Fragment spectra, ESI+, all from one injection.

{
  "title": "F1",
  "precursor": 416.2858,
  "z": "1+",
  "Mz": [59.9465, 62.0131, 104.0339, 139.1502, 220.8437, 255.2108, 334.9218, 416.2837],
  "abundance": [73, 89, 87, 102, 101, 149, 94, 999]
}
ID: Not annotated. RT = 5.4 min

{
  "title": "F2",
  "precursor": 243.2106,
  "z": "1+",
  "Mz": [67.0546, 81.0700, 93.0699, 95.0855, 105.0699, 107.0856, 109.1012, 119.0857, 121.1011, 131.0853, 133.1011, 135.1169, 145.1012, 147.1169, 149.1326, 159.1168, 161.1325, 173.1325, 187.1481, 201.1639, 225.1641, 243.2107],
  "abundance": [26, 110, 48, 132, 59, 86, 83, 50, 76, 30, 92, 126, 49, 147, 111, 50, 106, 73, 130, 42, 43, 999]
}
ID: The ion is C18H27+. RT = 5.7 min.
Peak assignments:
- 67.0546 C5H7+
- 81.0700 C6H9+
- 93.0699 C7H9+
- 95.0855 C7H11+
- 105.0699 C8H9+
- 107.0856 C8H11+
- 109.1012 C8H13+
- 119.0857 C9H11+
- 121.1011 C9H13+
- 131.0853 C10H11+
- 133.1011 C10H13+
- 135.1169 C10H15+
- 145.1012 C11H13+ (C7H14 lost)
- 147.1169 C11H15+ (C7H12 lost)
- 149.1326 C11H17+ (C7H10 lost)
- 159.1168 C12H15+ (C6H12 lost)
- 161.1325 C12H17+ (C6H10 lost)
- 173.1325 C13H17+ (C5H10 lost)
- 187.1481 C14H19+ (C4H8 lost)
- 201.1639 C15H21+ (C3H6 lost)
- 243.2107 C18H27+ (precursor)

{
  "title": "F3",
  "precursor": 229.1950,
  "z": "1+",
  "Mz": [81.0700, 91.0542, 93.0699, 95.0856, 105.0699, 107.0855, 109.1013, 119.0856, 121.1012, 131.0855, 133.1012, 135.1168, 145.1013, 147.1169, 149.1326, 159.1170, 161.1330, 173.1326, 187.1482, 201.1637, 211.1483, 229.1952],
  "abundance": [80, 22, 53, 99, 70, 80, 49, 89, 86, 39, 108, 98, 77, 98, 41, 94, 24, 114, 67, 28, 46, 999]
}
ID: The ion is C17H25+. RT = 5.7 min.
Peak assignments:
- 81.0700 C6H9+
- 91.0542 C7H7+
- 93.0699 C7H9+
- 95.0856 C7H11+
- 105.0699 C8H9+
- 107.0855 C8H11+
- 109.1013 C8H13+
- 119.0856 C9H11+
- 121.1012 C9H13+
- 131.0855 C10H11+ (C7H14 lost)
- 133.1012 C10H13+ (C7H12 lost)
- 135.1168 C10H15+ (C7H10 lost)
- 145.1013 C11H13+ (C6H12 lost)
- 147.1169 C11H15+ (C6H10 lost)
- 149.1326 C11H17+ (C6H8 lost)
- 159.1170 C12H15+ (C5H10 lost)
- 161.1330 C12H17+ (C5H8 lost)
- 173.1326 C13H17+ (C4H8 lost)
- 187.1482 C14H19+ (C3H6 lost)
- 201.1637 C15H21+ (C2H4 lost)
- 229.1952 C17H25+ (precursor)

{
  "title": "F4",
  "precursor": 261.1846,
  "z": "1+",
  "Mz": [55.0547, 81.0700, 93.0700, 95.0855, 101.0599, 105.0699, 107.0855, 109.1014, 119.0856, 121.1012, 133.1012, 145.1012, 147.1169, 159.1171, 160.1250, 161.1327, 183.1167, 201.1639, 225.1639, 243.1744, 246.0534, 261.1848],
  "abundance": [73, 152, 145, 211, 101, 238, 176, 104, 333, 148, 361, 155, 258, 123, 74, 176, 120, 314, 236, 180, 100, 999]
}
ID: The ion is C17H25O2+. RT = 5.7 min.
Peak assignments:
- 55.0547 C4H7+
- 81.0700 C6H9+
- 93.0700 C7H9+
- 95.0855 C7H11+
- 101.0599 C5H9O2+
- 105.0699 C8H9+
- 107.0855 C8H11+
- 109.1014 C8H13+
- 119.0856 C9H11+
- 121.1012 C9H13+
- 133.1012 C10H13+
- 145.1012 C11H13+
- 147.1169 C11H15+
- 159.1171 C12H15+
- 160.1250 C12H16+•
- 161.1327 C12H17+
- 183.1167 C14H15+ (C3H10O2 lost)
- 201.1639 C15H21+ (C2H4O2 lost)
- 225.1639 C17H21+ (2 H2O lost)
- 243.1744 C17H23O+ (H2O lost)
- 261.1848 C17H25O2+ (precursor)

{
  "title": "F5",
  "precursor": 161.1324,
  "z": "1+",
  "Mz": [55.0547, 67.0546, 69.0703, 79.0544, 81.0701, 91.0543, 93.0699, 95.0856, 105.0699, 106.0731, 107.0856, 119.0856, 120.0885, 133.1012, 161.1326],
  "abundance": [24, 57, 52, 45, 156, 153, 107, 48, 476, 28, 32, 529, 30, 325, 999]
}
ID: The ion is C12H17+. RT = 5.7 min.
Peak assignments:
- 55.0547 C4H7+
- 67.0546 C5H7+ (C7H10 lost)
- 69.0703 C5H9+ (C7H8 lost)
- 79.0544 C6H7+ (C6H10 lost)
- 81.0701 C6H9+ (C6H8 lost)
- 91.0543 C7H7+ (C5H10 lost)
- 93.0699 C7H9+ (C5H8 lost)
- 95.0856 C7H11+ (C5H6 lost)
- 105.0699 C8H9+ (C4H8 lost)
- 107.0856 C8H11+ (C4H6 lost)
- 119.0856 C9H11+ (C3H6 lost)
- 133.1012 C10H13+ (C2H4 lost)
- 161.1326 C12H17+ (precursor)

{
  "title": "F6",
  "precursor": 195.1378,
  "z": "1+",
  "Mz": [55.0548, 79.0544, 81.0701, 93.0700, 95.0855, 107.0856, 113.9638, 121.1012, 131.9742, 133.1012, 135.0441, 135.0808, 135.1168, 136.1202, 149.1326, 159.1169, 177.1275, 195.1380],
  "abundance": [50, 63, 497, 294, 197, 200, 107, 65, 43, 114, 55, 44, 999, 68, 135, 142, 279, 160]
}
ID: The ion is C12H19O2+. Likely class: Lactones. RT = 5.7 min.
Peak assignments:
- 55.0548 C4H7+
- 79.0544 C6H7+
- 81.0701 C6H9+
- 93.0700 C7H9+
- 95.0855 C7H11+
- 107.0856 C8H11+ (C4H8O2 lost)
- 121.1012 C9H13+ (C3H6O2 lost)
- 133.1012 C10H13+ (C2H6O2 lost)
- 135.0808 C9H11O+ (C3H8O lost)
- 135.1168 C10H15+ (C2H4O2 lost)
- 149.1326 C11H17+ (CH2O2 lost)
- 159.1169 C12H15+ (2 H2O lost)
- 177.1275 C12H17O+ (H2O lost)
- 195.1380 C12H19O2+ (precursor)

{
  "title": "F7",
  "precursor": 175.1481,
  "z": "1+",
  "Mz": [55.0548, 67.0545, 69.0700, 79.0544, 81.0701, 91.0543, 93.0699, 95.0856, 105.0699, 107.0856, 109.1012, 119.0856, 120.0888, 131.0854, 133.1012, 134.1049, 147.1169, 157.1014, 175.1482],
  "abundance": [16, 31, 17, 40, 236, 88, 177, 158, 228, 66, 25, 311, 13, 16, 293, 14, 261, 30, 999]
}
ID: The ion is C13H19+. RT = 5.7 min.
Peak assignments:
- 55.0548 C4H7+
- 67.0545 C5H7+
- 69.0700 C5H9+
- 79.0544 C6H7+ (C7H12 lost)
- 81.0701 C6H9+ (C7H10 lost)
- 91.0543 C7H7+ (C6H12 lost)
- 93.0699 C7H9+ (C6H10 lost)
- 95.0856 C7H11+ (C6H8 lost)
- 105.0699 C8H9+ (C5H10 lost)
- 107.0856 C8H11+ (C5H8 lost)
- 109.1012 C8H13+ (C5H6 lost)
- 119.0856 C9H11+ (C4H8 lost)
- 131.0854 C10H11+ (C3H8 lost)
- 133.1012 C10H13+ (C3H6 lost)
- 147.1169 C11H15+ (C2H4 lost)
- 175.1482 C13H19+ (precursor)

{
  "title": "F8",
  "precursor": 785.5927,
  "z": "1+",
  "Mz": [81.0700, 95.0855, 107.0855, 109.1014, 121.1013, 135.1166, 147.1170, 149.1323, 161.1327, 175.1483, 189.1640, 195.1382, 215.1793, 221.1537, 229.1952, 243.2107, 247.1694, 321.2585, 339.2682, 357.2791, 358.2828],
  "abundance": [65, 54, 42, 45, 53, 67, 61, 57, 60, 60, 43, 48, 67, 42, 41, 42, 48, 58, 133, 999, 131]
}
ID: The ion is C48H81O8+. Likely class: Steroids and steroid derivatives. RT = 5.7 min.
Candidates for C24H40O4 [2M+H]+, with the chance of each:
- Deoxycholic acid, CC(CCC(=O)O)C1CCC2C3CCC4CC(O)CCC4(C)C3CC(O)C12C (30%)
- ChenoDeoxyCholic acid, CC(CCC(=O)O)C1CCC2C3C(O)CC4CC(O)CCC4(C)C3CCC12C (14%)
- Hyodeoxycholic acid, CC(CCC(=O)O)C1CCC2C3CC(O)C4CC(O)CCC4(C)C3CCC12C (7%)
- 1beta,3alpha-Dihydroxy-5beta-cholan-24-oic Acid, CC(CCC(=O)O)C1CCC2C3CCC4CC(O)CC(O)C4(C)C3CCC12C (4%)
- CC(CCC(=O)O)C1CCC2C3CCC4CC(O)CCC4(C)C3C(O)CC12C (4%)
- something else (41%)
Peak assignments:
- 81.0700 C6H9+
- 95.0855 C7H11+
- 107.0855 C8H11+
- 109.1014 C8H13+
- 121.1013 C9H13+
- 135.1166 C10H15+
- 147.1170 C11H15+
- 149.1323 C11H17+
- 161.1327 C12H17+
- 175.1483 C13H19+
- 189.1640 C14H21+
- 195.1382 C12H19O2+
- 215.1793 C16H23+
- 221.1537 C14H21O2+
- 229.1952 C17H25+
- 243.2107 C18H27+
- 247.1694 C16H23O2+
- 321.2585 C24H33+
- 339.2682 C24H35O+
- 357.2791 C24H37O2+

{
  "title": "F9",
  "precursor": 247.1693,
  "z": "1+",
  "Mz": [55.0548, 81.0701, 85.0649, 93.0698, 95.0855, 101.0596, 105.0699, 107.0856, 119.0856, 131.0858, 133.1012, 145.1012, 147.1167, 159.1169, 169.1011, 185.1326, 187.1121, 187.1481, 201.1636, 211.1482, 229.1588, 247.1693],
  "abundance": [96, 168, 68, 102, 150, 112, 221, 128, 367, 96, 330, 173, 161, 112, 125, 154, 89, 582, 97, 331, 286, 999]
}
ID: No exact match. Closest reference: 7-methylidene-10-oxo-4-propan-2-ylundec-5-enoic acid, C=C(C=CC(CCC(=O)O)C(C)C)CCC(C)=O ([M+H-H2O]+ 235.1693), shifted by +12.0000 (+C). That gives C16H23O2+. The formula is firmer than the structure. RT = 5.7 min.
Peak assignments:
- 55.0548 C4H7+
- 81.0701 C6H9+
- 85.0649 C5H9O+
- 93.0698 C7H9+
- 95.0855 C7H11+
- 101.0596 C5H9O2+
- 105.0699 C8H9+
- 107.0856 C8H11+
- 119.0856 C9H11+
- 131.0858 C10H11+
- 133.1012 C10H13+
- 145.1012 C11H13+
- 147.1167 C11H15+
- 159.1169 C12H15+ (C4H8O2 lost)
- 169.1011 C13H13+ (C3H10O2 lost)
- 185.1326 C14H17+ (C2H6O2 lost)
- 187.1121 C13H15O+ (C3H8O lost)
- 187.1481 C14H19+ (C2H4O2 lost)
- 211.1482 C16H19+ (2 H2O lost)
- 229.1588 C16H21O+ (H2O lost)
- 247.1693 C16H23O2+ (precursor)

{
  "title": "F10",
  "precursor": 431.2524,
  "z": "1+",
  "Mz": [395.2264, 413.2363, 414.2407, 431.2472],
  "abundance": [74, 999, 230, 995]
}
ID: Unknown. RT = 5.8 min

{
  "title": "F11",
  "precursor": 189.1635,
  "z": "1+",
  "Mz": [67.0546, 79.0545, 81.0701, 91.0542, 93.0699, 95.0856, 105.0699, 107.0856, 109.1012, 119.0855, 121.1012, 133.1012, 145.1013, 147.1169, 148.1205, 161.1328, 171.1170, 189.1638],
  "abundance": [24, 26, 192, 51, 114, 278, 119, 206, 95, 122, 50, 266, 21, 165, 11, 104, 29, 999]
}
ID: The ion is C14H21+. RT = 5.8 min.
Peak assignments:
- 67.0546 C5H7+
- 79.0545 C6H7+
- 81.0701 C6H9+
- 91.0542 C7H7+ (C7H14 lost)
- 93.0699 C7H9+ (C7H12 lost)
- 95.0856 C7H11+ (C7H10 lost)
- 105.0699 C8H9+ (C6H12 lost)
- 107.0856 C8H11+ (C6H10 lost)
- 109.1012 C8H13+ (C6H8 lost)
- 119.0855 C9H11+ (C5H10 lost)
- 121.1012 C9H13+ (C5H8 lost)
- 133.1012 C10H13+ (C4H8 lost)
- 145.1013 C11H13+ (C3H8 lost)
- 147.1169 C11H15+ (C3H6 lost)
- 161.1328 C12H17+ (C2H4 lost)
- 189.1638 C14H21+ (precursor)

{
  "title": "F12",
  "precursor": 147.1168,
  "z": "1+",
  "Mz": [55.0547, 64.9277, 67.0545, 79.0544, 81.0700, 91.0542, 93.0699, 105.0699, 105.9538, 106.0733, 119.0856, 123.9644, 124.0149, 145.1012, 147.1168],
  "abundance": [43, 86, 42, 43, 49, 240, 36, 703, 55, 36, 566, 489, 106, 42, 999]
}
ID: The ion is C11H15+. RT = 5.8 min.
Peak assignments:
- 55.0547 C4H7+ (C7H8 lost)
- 67.0545 C5H7+ (C6H8 lost)
- 79.0544 C6H7+ (C5H8 lost)
- 81.0700 C6H9+ (C5H6 lost)
- 91.0542 C7H7+ (C4H8 lost)
- 93.0699 C7H9+ (C4H6 lost)
- 105.0699 C8H9+ (C3H6 lost)
- 119.0856 C9H11+ (C2H4 lost)
- 147.1168 C11H15+ (precursor)

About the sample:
Source: Rattus norvegicus
Acquired on: Q Exactive
Setting: site NY
Extract: 50% MeOH
Material: cecum
Method: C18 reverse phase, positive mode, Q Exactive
Study: CMI - SEED - Cecum Metabolomics
Keywords: rat, cecum, SEED, CMI
